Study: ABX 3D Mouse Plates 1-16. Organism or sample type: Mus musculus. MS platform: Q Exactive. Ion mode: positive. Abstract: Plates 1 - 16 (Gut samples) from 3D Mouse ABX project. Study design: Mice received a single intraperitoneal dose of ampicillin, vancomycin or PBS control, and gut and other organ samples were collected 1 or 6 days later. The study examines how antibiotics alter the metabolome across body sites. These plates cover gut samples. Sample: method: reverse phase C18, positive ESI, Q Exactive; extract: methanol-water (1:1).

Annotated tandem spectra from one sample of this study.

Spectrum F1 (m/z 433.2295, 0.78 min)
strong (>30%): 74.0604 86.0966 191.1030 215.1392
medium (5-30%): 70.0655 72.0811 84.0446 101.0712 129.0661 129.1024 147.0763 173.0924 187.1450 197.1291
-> Likely formula C18H32N4O8 ([M+H]+, ion C18H33N4O8+). Likely class: Polypeptides. Estimated probability 0.98.
Annotated peaks: 70.0655 = C4H8N+ | 72.0811 = C4H10N+ | 74.0604 = C3H8NO+ | 84.0446 = C4H6NO+ | 86.0966 = C5H12N+ | 101.0712 = C4H9N2O+ | 129.0661 = C5H9N2O2+ | 129.1024 = C6H13N2O+ | 147.0763 = C5H11N2O3+ | 173.0924 = C7H13N2O3+ | 187.1450 = C9H19N2O2+ | 191.1030 = C7H15N2O4+ | 197.1291 = C10H17N2O2+ | 215.1392 = C10H19N2O3+

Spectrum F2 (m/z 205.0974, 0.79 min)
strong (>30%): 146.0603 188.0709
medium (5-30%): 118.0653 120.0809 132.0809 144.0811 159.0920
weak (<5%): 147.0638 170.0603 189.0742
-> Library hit: Tryptophan; C11H12N2O2; [M+H]+; NC(Cc1c[nH]c2ccccc12)C(=O)O. The spectrum does not separate it from O=C(O)CNCc1c[nH]c2ccccc12. Belongs to Organoheterocyclic compounds > Indoles and derivatives.
Annotated peaks: 118.0653 = C8H8N+ | 132.0809 = C9H10N+ | 144.0811 = C10H10N+ | 146.0603 = C9H8NO+ | 159.0920 = C10H11N2+ | 170.0603 = C11H8NO+ | 188.0709 = C11H10NO2+

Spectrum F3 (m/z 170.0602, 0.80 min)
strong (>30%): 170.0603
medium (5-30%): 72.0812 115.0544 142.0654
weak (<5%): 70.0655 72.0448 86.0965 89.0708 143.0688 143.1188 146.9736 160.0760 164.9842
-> The ion is C11H8NO+. Estimated probability 1.00.
Annotated peaks: 115.0544 = C9H7+ | 142.0654 = C10H8N+ | 170.0603 = precursor
Structure candidates for C11H9NO2 [M+H-H2O]+, most likely first: Indoleacrylic acid, O=C(O)C=Cc1c[nH]c2ccccc12, p=0.30 | 3-amino-2-naphthoic acid, Nc1cc2ccccc2cc1C(=O)O, p=0.12 | something else, p=0.58

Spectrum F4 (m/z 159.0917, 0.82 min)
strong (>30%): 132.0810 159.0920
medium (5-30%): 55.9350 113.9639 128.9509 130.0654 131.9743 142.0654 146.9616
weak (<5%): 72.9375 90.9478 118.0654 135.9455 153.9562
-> The ion is C10H11N2+. Estimated probability 0.96.
Annotated peaks: 118.0654 = C8H8N+ | 130.0654 = C9H8N+ | 132.0810 = C9H10N+ | 142.0654 = C10H8N+ | 159.0920 = precursor

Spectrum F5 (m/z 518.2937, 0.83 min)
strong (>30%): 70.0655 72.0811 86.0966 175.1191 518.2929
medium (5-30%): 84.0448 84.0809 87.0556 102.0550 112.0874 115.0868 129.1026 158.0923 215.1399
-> Likely formula C21H39N7O8 ([M+H]+, ion C21H40N7O8+). Likely class: Polypeptides. Estimated probability 0.94.
Annotated peaks: 70.0655 = C4H8N+ | 72.0811 = C4H10N+ | 84.0448 = C4H6NO+ | 84.0809 = C5H10N+ | 86.0966 = C5H12N+ | 87.0556 = C3H7N2O+ | 102.0550 = C4H8NO2+ | 112.0874 = C5H10N3+ | 115.0868 = C5H11N2O+ | 129.1026 = C6H13N2O+ | 158.0923 = C6H12N3O2+ | 175.1191 = C6H15N4O2+ | 215.1399 = C10H19N2O3+ | 518.2929 = precursor
Structure candidates for C21H39N7O8 [M+H]+, most likely first: CC(C)CC(N)C(=O)NC(C(=O)NC(CCC(=O)O)C(=O)NC(CCCNC(=N)N)C(=O)O)C(C)O (in silico), p=0.12 | CCC(C)C(N)C(=O)NC(C(=O)NC(CCC(=O)O)C(=O)NC(CCCNC(=N)N)C(=O)O)C(C)O (in silico), p=0.03 | something else, p=0.85

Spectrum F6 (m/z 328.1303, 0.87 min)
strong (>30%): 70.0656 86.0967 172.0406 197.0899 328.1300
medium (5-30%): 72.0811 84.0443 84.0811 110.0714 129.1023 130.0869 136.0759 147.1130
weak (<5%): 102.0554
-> Likely formula C12H23N3O4S ([M+Na]+, ion C12H23N3NaO4S+). Estimated probability 0.95.
Annotated peaks: 70.0656 = C4H8N+ | 72.0811 = C4H10N+ | 84.0443 = C4H6NO+ | 84.0811 = C5H10N+ | 86.0967 = C5H12N+ | 102.0554 = C4H8NO2+ | 110.0714 = C5H8N3+ | 129.1023 = C6H13N2O+ | 130.0869 = C6H12NO2+ | 136.0759 = C8H10NO+ | 147.1130 = C6H15N2O2+ | 172.0406 = C5H11NNaO2S+ | 197.0899 = C7H14N2NaO3+ | 328.1300 = precursor

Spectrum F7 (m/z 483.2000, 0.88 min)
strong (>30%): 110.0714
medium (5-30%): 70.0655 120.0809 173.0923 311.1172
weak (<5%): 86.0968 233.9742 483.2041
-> Likely formula C20H30N6O6S ([M+H]+, ion C20H31N6O6S+). Likely class: Carboxylic acids and derivatives. Estimated probability 0.98.
Annotated peaks: 70.0655 = C4H8N+ | 86.0968 = C5H12N+ | 110.0714 = C5H8N3+ | 120.0809 = C8H10N+ | 173.0923 = C7H13N2O3+ | 311.1172 = C13H19N4O3S+ | 483.2041 = precursor
Structure candidates for C20H30N6O6S [M+H]+, most likely first: CSCCC(NC(C)=O)C(=O)NC(Cc1cnc[nH]1)C(=O)N1CCCC1C(=O)NCC(=O)O (in silico), p=0.23 | something else, p=0.77

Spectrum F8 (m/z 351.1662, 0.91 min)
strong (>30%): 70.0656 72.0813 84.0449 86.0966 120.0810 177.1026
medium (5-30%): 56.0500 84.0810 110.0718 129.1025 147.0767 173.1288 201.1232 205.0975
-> Likely formula C16H22N4O5 ([M+H]+, ion C16H23N4O5+). Estimated probability 0.97.
Annotated peaks: 56.0500 = C3H6N+ | 70.0656 = C4H8N+ | 72.0813 = C4H10N+ | 84.0449 = C4H6NO+ | 84.0810 = C5H10N+ | 86.0966 = C5H12N+ | 110.0718 = C5H8N3+ | 120.0810 = C8H10N+ | 129.1025 = C6H13N2O+ | 147.0767 = C5H11N2O3+ | 173.1288 = C8H17N2O2+ | 177.1026 = C10H13N2O+ | 201.1232 = C9H17N2O3+ | 205.0975 = C11H13N2O2+
Structure candidates for C16H22N4O5 [M+H]+, most likely first: Gly-Phe-Gln, NCC(=O)NC(Cc1ccccc1)C(=O)NC(CCC(N)=O)C(=O)O, p=0.47 | something else, p=0.53

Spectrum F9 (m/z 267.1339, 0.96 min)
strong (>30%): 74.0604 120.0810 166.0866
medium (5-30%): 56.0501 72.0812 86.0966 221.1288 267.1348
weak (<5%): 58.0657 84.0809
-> Neutral formula C13H18N2O4 ([M+H]+); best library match H-Thr-Phe-OH, SMILES CC(O)C(N)C(=O)NC(Cc1ccccc1)C(=O)O. (Carboxylic acids and derivatives).
Annotated peaks: 56.0501 = C3H6N+ | 58.0657 = C3H8N+ | 72.0812 = C4H10N+ | 74.0604 = C3H8NO+ | 84.0809 = C5H10N+ | 86.0966 = C5H12N+ | 120.0810 = C8H10N+ phenylalanine immonium | 166.0866 = C9H12NO2+ from *NC(Cc1ccccc1)C(=O)O | 221.1288 = C12H17N2O2+ | 267.1348 = precursor

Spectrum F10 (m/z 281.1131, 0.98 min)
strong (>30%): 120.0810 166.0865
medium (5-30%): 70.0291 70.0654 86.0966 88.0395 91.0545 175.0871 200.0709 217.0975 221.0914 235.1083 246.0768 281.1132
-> Level 2: Asp-Phe | C13H16N2O5 | [M+H]+ | NC(CC(=O)O)C(=O)NC(Cc1ccccc1)C(=O)O. Class: Carboxylic acids and derivatives.
Annotated peaks: 70.0291 = C3H4NO+ | 88.0395 = C3H6NO2+ | 91.0545 = C7H7+ benzyl/tropylium | 120.0810 = C8H10N+ phenylalanine immonium | 166.0865 = C9H12NO2+ from *NC(Cc1ccccc1)C(=O)O | 175.0871 = C10H11N2O+ | 200.0709 = C12H10NO2+ | 217.0975 = C12H13N2O2+ | 221.0914 = C11H13N2O3+ from *C(N)C(=O)NC(Cc1ccccc1)C(=O)O | 235.1083 = C12H15N2O3+ | 246.0768 = C13H12NO4+ | 281.1132 = precursor

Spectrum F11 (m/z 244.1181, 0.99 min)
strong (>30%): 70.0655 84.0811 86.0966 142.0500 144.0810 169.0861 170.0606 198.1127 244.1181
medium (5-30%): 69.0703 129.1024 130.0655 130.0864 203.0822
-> Likely formula C11H17NO5 ([M+H]+, ion C11H18NO5+). Likely class: Carboxylic acids and derivatives. Estimated probability 0.74.
Annotated peaks: 69.0703 = C5H9+ | 70.0655 = C4H8N+ | 84.0811 = C5H10N+ | 86.0966 = C5H12N+ | 130.0655 = C9H8N+ | 130.0864 = C6H12NO2+ | 142.0500 = C6H8NO3+ | 144.0810 = C10H10N+ | 169.0861 = C9H13O3+ | 198.1127 = C10H16NO3+ | 244.1181 = precursor

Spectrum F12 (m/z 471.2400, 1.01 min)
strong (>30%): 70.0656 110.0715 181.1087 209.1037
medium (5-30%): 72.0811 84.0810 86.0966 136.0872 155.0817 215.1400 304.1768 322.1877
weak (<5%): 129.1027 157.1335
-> Likely formula C20H34N6O5S ([M+H]+, ion C20H35N6O5S+). Likely class: Polypeptides. Estimated probability 0.98.
Annotated peaks: 70.0656 = C4H8N+ | 72.0811 = C4H10N+ | 84.0810 = C5H10N+ | 86.0966 = C5H12N+ | 110.0715 = C5H8N3+ | 136.0872 = C7H10N3+ | 155.0817 = C7H11N2O2+ | 157.1335 = C8H17N2O+ | 181.1087 = C8H13N4O+ | 209.1037 = C9H13N4O2+ | 215.1400 = C10H19N2O3+ | 304.1768 = C15H22N5O2+ | 322.1877 = C15H24N5O3+
Structure candidates for C20H34N6O5S [M+H]+, most likely first: CSCCC(NC(=O)C(CC(C)C)NC(=O)C(C)NC(=O)C(N)Cc1cnc[nH]1)C(=O)O (in silico), p=0.10 | CCC(C)C(NC(=O)C(C)NC(=O)C(N)Cc1cnc[nH]1)C(=O)NC(CCSC)C(=O)O (in silico), p=0.05 | something else, p=0.85

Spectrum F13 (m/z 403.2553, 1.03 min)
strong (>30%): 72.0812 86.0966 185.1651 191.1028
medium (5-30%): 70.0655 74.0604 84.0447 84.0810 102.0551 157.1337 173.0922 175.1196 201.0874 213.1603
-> Likely formula C18H34N4O6 ([M+H]+, ion C18H35N4O6+). Likely class: Polypeptides. Estimated probability 0.99.
Annotated peaks: 70.0655 = C4H8N+ | 72.0812 = C4H10N+ | 74.0604 = C3H8NO+ | 84.0447 = C4H6NO+ | 84.0810 = C5H10N+ | 86.0966 = C5H12N+ | 102.0551 = C4H8NO2+ | 157.1337 = C8H17N2O+ | 173.0922 = C7H13N2O3+ | 175.1196 = C6H15N4O2+ | 185.1651 = C10H21N2O+ | 191.1028 = C7H15N2O4+ | 201.0874 = C8H13N2O4+ | 213.1603 = C11H21N2O2+

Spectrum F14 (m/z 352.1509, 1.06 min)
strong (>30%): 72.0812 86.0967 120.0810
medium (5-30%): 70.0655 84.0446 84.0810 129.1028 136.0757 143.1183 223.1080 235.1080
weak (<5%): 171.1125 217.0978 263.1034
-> Likely formula C16H21N3O6 ([M+H]+, ion C16H22N3O6+). Estimated probability 0.90.
Annotated peaks: 70.0655 = C4H8N+ | 72.0812 = C4H10N+ | 84.0446 = C4H6NO+ | 84.0810 = C5H10N+ | 86.0967 = C5H12N+ | 120.0810 = C8H10N+ | 129.1028 = C6H13N2O+ | 136.0757 = C8H10NO+ | 143.1183 = C7H15N2O+ | 217.0978 = C12H13N2O2+ | 223.1080 = C11H15N2O3+ | 235.1080 = C12H15N2O3+
Structure candidates for C16H21N3O6 [M+H]+, most likely first: Gly-Glu-Phe, NCC(=O)NC(CCC(=O)O)C(=O)NC(Cc1ccccc1)C(=O)O, p=0.30 | Glu-Gly-Phe, NC(CCC(=O)O)C(=O)NCC(=O)NC(Cc1ccccc1)C(=O)O, p=0.08 | something else, p=0.62

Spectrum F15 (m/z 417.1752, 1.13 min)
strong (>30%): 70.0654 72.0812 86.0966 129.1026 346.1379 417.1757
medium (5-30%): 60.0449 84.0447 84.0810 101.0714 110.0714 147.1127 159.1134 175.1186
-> Likely formula C18H26N4O6 ([M+Na]+, ion C18H26N4NaO6+). Likely class: Polypeptides. Estimated probability 0.90.
Annotated peaks: 60.0449 = C2H6NO+ | 70.0654 = C4H8N+ | 72.0812 = C4H10N+ | 84.0447 = C4H6NO+ | 84.0810 = C5H10N+ | 86.0966 = C5H12N+ | 101.0714 = C4H9N2O+ | 110.0714 = C5H8N3+ | 129.1026 = C6H13N2O+ | 147.1127 = C6H15N2O2+ | 159.1134 = C7H15N2O2+ | 175.1186 = C6H15N4O2+ | 346.1379 = C15H21N3NaO5+ | 417.1757 = precursor

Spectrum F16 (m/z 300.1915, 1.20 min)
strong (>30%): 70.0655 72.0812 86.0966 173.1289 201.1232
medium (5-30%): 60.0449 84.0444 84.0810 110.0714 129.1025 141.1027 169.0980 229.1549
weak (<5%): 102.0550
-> The ion is C14H26N3O4+. Another ion of the same compound would help confirm this. Estimated probability 0.95.
Annotated peaks: 60.0449 = C2H6NO+ | 70.0655 = C4H8N+ | 72.0812 = C4H10N+ | 84.0444 = C4H6NO+ | 84.0810 = C5H10N+ | 86.0966 = C5H12N+ | 110.0714 = C5H8N3+ | 129.1025 = C6H13N2O+ | 141.1027 = C7H13N2O+ | 169.0980 = C8H13N2O2+ | 173.1289 = C8H17N2O2+ | 201.1232 = C9H17N2O3+ | 229.1549 = C11H21N2O3+

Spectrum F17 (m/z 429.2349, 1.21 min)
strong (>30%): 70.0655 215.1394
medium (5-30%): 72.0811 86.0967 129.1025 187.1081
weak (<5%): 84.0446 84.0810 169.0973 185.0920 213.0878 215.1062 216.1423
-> Likely formula C19H32N4O7 ([M+H]+, ion C19H33N4O7+). Likely class: Polypeptides. Estimated probability 0.99.
Annotated peaks: 70.0655 = C4H8N+ | 72.0811 = C4H10N+ | 84.0810 = C5H10N+ | 86.0967 = C5H12N+ | 129.1025 = C6H13N2O+ | 187.1081 = C8H15N2O3+ | 215.1394 = C10H19N2O3+
Structure candidates for C19H32N4O7 [M+H]+, most likely first: CC(C)C(N)C(=O)NC(CC(=O)O)C(=O)N1CCCC1C(=O)NC(C(=O)O)C(C)C (in silico), p=0.22 | something else, p=0.78

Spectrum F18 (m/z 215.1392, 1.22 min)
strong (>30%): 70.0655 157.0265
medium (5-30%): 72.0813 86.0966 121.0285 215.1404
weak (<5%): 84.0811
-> Likely formula C10H18N2O3 ([M+H]+, ion C10H19N2O3+). Likely class: Carboxylic acids and derivatives. Estimated probability 0.96.
Annotated peaks: 70.0655 = C4H8N+ | 72.0813 = C4H10N+ | 84.0811 = C5H10N+ | 86.0966 = C5H12N+ | 215.1404 = precursor
Structure candidates for C10H18N2O3 [M+H]+, most likely first: H-Pro-Val-OH, CC(C)C(NC(=O)C1CCCN1)C(=O)O, p=0.49 | something else, p=0.51

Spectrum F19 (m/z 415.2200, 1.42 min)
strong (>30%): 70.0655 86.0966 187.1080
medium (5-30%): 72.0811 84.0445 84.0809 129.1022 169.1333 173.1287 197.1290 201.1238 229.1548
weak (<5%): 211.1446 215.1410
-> Likely formula C18H30N4O7 ([M+H]+, ion C18H31N4O7+). Likely class: Polypeptides. Estimated probability 0.99.
Annotated peaks: 70.0655 = C4H8N+ | 72.0811 = C4H10N+ | 84.0445 = C4H6NO+ | 84.0809 = C5H10N+ | 86.0966 = C5H12N+ | 129.1022 = C6H13N2O+ | 169.1333 = C9H17N2O+ | 173.1287 = C8H17N2O2+ | 187.1080 = C8H15N2O3+ | 197.1290 = C10H17N2O2+ | 201.1238 = C9H17N2O3+ | 229.1548 = C11H21N2O3+

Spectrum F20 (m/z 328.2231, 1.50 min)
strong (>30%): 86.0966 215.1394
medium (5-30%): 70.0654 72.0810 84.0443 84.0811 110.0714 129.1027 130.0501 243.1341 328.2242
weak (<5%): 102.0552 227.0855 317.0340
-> The ion is C16H30N3O4+. Estimated probability 1.00.
Annotated peaks: 70.0654 = C4H8N+ | 72.0810 = C4H10N+ | 84.0443 = C4H6NO+ | 84.0811 = C5H10N+ | 86.0966 = C5H12N+ | 110.0714 = C5H8N3+ | 129.1027 = C6H13N2O+ | 130.0501 = C5H8NO3+ | 215.1394 = C10H19N2O3+ | 243.1341 = C11H19N2O4+ | 328.2242 = precursor

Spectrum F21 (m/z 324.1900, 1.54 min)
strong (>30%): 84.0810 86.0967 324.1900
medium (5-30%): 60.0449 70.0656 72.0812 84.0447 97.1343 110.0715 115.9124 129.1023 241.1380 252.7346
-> Likely formula C14H27N3O4 ([M+Na]+, ion C14H27N3NaO4+). Another ion of the same compound would help confirm this. Estimated probability 0.91.
Annotated peaks: 60.0449 = C2H6NO+ | 70.0656 = C4H8N+ | 72.0812 = C4H10N+ | 84.0447 = C4H6NO+ | 84.0810 = C5H10N+ | 86.0967 = C5H12N+ | 110.0715 = C5H8N3+ | 129.1023 = C6H13N2O+ | 324.1900 = precursor

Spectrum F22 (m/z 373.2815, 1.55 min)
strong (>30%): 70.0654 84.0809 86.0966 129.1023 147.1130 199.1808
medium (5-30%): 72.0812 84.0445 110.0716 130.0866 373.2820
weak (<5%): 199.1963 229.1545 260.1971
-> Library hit: isoleucylisoleucyllysine; C18H36N4O4; [M+H]+; CCC(C)C(N)C(=O)NC(C(=O)NC(CCCCN)C(=O)O)C(C)CC. Regioisomers cannot be ruled out by MS2. Compound class: Organic Polymers > Polypeptides.
Annotated peaks: 70.0654 = C4H8N+ | 72.0812 = C4H10N+ | 84.0445 = C4H6NO+ | 84.0809 = C5H10N+ | 86.0966 = C5H12N+ | 110.0716 = C5H8N3+ | 129.1023 = C6H13N2O+ | 130.0866 = C6H12NO2+ | 147.1130 = C6H15N2O2+ | 199.1808 = C11H23N2O+ | 260.1971 = C12H26N3O3+ | 373.2820 = precursor

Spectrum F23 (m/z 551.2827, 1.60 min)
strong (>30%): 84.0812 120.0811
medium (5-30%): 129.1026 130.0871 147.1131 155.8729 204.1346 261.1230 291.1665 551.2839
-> The ion is C25H39N6O8+. Likely class: Polypeptides. Estimated probability 0.99.
Annotated peaks: 84.0812 = C5H10N+ | 120.0811 = C8H10N+ | 129.1026 = C6H13N2O+ | 130.0871 = C6H12NO2+ | 147.1131 = C6H15N2O2+ | 204.1346 = C8H18N3O3+ | 261.1230 = C14H17N2O3+ | 291.1665 = C11H23N4O5+ | 551.2839 = precursor

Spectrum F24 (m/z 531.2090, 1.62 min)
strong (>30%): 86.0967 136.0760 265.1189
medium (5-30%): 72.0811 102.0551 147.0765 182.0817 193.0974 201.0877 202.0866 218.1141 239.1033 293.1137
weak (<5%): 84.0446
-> Likely formula C25H30N4O9 ([M+H]+, ion C25H31N4O9+). Estimated probability 0.99.
Annotated peaks: 72.0811 = C4H10N+ | 84.0446 = C4H6NO+ | 86.0967 = C5H12N+ | 102.0551 = C4H8NO2+ | 136.0760 = C8H10NO+ | 147.0765 = C5H11N2O3+ | 182.0817 = C9H12NO3+ | 193.0974 = C10H13N2O2+ | 201.0877 = C8H13N2O4+ | 202.0866 = C12H12NO2+ | 218.1141 = C8H16N3O4+ | 239.1033 = C11H15N2O4+ | 265.1189 = C13H17N2O4+ | 293.1137 = C14H17N2O5+
Structure candidates for C25H30N4O9 [M+H]+, most likely first: NC(Cc1ccc(O)cc1)C(=O)NC(CCC(=O)O)C(=O)NCC(=O)NC(Cc1ccc(O)cc1)C(=O)O (in silico), p=0.21 | something else, p=0.79

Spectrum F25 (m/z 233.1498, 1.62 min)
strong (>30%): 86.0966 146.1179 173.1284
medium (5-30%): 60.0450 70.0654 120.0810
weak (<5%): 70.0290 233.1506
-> Likely formula C10H20N2O4 ([M+H]+, ion C10H21N2O4+). Likely class: Carboxylic acids and derivatives. Estimated probability 0.99.
Annotated peaks: 60.0450 = C2H6NO+ | 70.0290 = C3H4NO+ | 70.0654 = C4H8N+ | 86.0966 = C5H12N+ | 120.0810 = C8H10N+ | 146.1179 = C7H16NO2+ | 173.1284 = C8H17N2O2+ | 233.1506 = precursor
Structure candidates for C10H20N2O4 [M+H]+, most likely first: CCC(C)C(NC(=O)C(N)CO)C(=O)OC (in silico), p=0.12 | something else, p=0.88

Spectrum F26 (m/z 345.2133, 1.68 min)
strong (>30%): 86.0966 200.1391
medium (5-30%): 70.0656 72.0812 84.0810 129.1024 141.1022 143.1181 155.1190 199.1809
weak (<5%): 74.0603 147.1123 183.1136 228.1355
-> Likely formula C15H28N4O5 ([M+H]+, ion C15H29N4O5+). Estimated probability 0.95.
Annotated peaks: 70.0656 = C4H8N+ | 72.0812 = C4H10N+ | 84.0810 = C5H10N+ | 86.0966 = C5H12N+ | 129.1024 = C6H13N2O+ | 141.1022 = C7H13N2O+ | 143.1181 = C7H15N2O+ | 155.1190 = C8H15N2O+ | 183.1136 = C9H15N2O2+ | 199.1809 = C11H23N2O+ | 200.1391 = C9H18N3O2+ | 228.1355 = C10H18N3O3+
Structure candidates for C15H28N4O5 [M+H]+, most likely first: Asn-Val-Ile, CCC(C)C(NC(=O)C(NC(=O)C(N)CC(N)=O)C(C)C)C(=O)O, p=0.16 | Asn-Val-Leu, CC(C)CC(NC(=O)C(NC(=O)C(N)CC(N)=O)C(C)C)C(=O)O, p=0.06 | something else, p=0.78

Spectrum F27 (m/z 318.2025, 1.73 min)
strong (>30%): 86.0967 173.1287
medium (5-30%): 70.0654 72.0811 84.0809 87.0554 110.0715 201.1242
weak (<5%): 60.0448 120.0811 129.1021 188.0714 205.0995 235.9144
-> Likely formula C14H27N3O5 ([M+H]+, ion C14H28N3O5+). Likely class: Carboxylic acids and derivatives. Estimated probability 0.96.
Annotated peaks: 70.0654 = C4H8N+ | 72.0811 = C4H10N+ | 84.0809 = C5H10N+ | 86.0967 = C5H12N+ | 87.0554 = C3H7N2O+ | 110.0715 = C5H8N3+ | 120.0811 = C8H10N+ | 173.1287 = C8H17N2O2+ | 201.1242 = C9H17N2O3+
Structure candidates for C14H27N3O5 [M+H]+, most likely first: Ser-Ile-Val, CCC(C)C(NC(=O)C(N)CO)C(=O)NC(C(=O)O)C(C)C, p=0.35 | Ser-Leu-Val, CC(C)CC(NC(=O)C(N)CO)C(=O)NC(C(=O)O)C(C)C, p=0.11 | something else, p=0.54

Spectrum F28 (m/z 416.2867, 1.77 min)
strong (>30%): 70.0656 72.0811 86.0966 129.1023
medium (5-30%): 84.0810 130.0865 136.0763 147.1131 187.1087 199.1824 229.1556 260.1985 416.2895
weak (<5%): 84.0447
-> Likely formula C19H37N5O5 ([M+H]+, ion C19H38N5O5+). Likely class: Polypeptides. Estimated probability 0.96.
Annotated peaks: 70.0656 = C4H8N+ | 72.0811 = C4H10N+ | 84.0447 = C4H6NO+ | 84.0810 = C5H10N+ | 86.0966 = C5H12N+ | 129.1023 = C6H13N2O+ | 130.0865 = C6H12NO2+ | 136.0763 = C8H10NO+ | 147.1131 = C6H15N2O2+ | 187.1087 = C8H15N2O3+ | 229.1556 = C11H21N2O3+ | 416.2895 = precursor

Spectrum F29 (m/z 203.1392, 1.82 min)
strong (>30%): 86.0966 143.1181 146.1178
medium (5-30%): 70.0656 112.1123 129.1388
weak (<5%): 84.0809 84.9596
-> The ion is C9H19N2O3+. Likely class: Carboxylic acids and derivatives. Estimated probability 1.00.
Annotated peaks: 70.0656 = C4H8N+ | 86.0966 = C5H12N+ | 112.1123 = C7H14N+ | 129.1388 = C7H17N2+ | 143.1181 = C7H15N2O+ | 146.1178 = C7H16NO2+

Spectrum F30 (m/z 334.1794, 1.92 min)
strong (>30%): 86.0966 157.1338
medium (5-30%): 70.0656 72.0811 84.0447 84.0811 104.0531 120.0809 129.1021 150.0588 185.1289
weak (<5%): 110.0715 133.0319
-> Likely formula C14H27N3O4S ([M+H]+, ion C14H28N3O4S+). Estimated probability 0.99.
Annotated peaks: 70.0656 = C4H8N+ | 72.0811 = C4H10N+ | 84.0447 = C4H6NO+ | 84.0811 = C5H10N+ | 86.0966 = C5H12N+ | 104.0531 = C4H10NS+ | 120.0809 = C8H10N+ | 129.1021 = C6H13N2O+ | 150.0588 = C5H12NO2S+ | 157.1338 = C8H17N2O+ | 185.1289 = C9H17N2O2+
Structure candidates for C14H27N3O4S [M+H]+, most likely first: Ala-Ile-Met, CCC(C)C(NC(=O)C(C)N)C(=O)NC(CCSC)C(=O)O, p=0.30 | Ala-Leu-Met, CSCCC(NC(=O)C(CC(C)C)NC(=O)C(C)N)C(=O)O, p=0.08 | something else, p=0.62

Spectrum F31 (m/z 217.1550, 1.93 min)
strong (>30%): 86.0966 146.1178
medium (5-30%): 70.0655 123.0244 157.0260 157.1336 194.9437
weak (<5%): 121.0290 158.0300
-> Likely formula C10H20N2O3 ([M+H]+, ion C10H21N2O3+). Likely class: Carboxylic acids and derivatives. Estimated probability 0.96.
Annotated peaks: 70.0655 = C4H8N+ | 86.0966 = C5H12N+ | 146.1178 = C7H16NO2+ | 157.1336 = C8H17N2O+

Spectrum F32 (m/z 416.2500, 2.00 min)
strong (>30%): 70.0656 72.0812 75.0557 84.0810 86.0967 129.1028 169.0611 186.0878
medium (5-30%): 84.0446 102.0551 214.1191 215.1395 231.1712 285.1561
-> Likely formula C18H33N5O6 ([M+H]+, ion C18H34N5O6+). Estimated probability 0.99.
Annotated peaks: 70.0656 = C4H8N+ | 72.0812 = C4H10N+ | 75.0557 = C2H7N2O+ | 84.0446 = C4H6NO+ | 84.0810 = C5H10N+ | 86.0967 = C5H12N+ | 102.0551 = C4H8NO2+ | 129.1028 = C6H13N2O+ | 169.0611 = C7H9N2O3+ | 186.0878 = C7H12N3O3+ | 214.1191 = C9H16N3O3+ | 215.1395 = C10H19N2O3+ | 231.1712 = C11H23N2O3+ | 285.1561 = C12H21N4O4+

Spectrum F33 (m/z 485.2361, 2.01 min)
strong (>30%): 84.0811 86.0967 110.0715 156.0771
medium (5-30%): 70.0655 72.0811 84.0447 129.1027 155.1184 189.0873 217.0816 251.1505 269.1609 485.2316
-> Likely formula C20H32N6O8 ([M+H]+, ion C20H33N6O8+). Likely class: Polypeptides. Estimated probability 0.98.
Annotated peaks: 70.0655 = C4H8N+ | 72.0811 = C4H10N+ | 84.0447 = C4H6NO+ | 84.0811 = C5H10N+ | 86.0967 = C5H12N+ | 110.0715 = C5H8N3+ | 129.1027 = C6H13N2O+ | 155.1184 = C8H15N2O+ | 156.0771 = C6H10N3O2+ | 189.0873 = C7H13N2O4+ | 217.0816 = C8H13N2O5+ | 485.2316 = precursor
Structure candidates for C20H32N6O8 [M+H]+, most likely first: CC(C)CC(NC(=O)C(CCC(=O)O)NC(=O)C(N)CO)C(=O)NC(Cc1cnc[nH]1)C(=O)O (in silico), p=0.09 | CCC(C)C(NC(=O)C(CCC(=O)O)NC(=O)C(N)CO)C(=O)NC(Cc1cnc[nH]1)C(=O)O (in silico), p=0.08 | something else, p=0.83
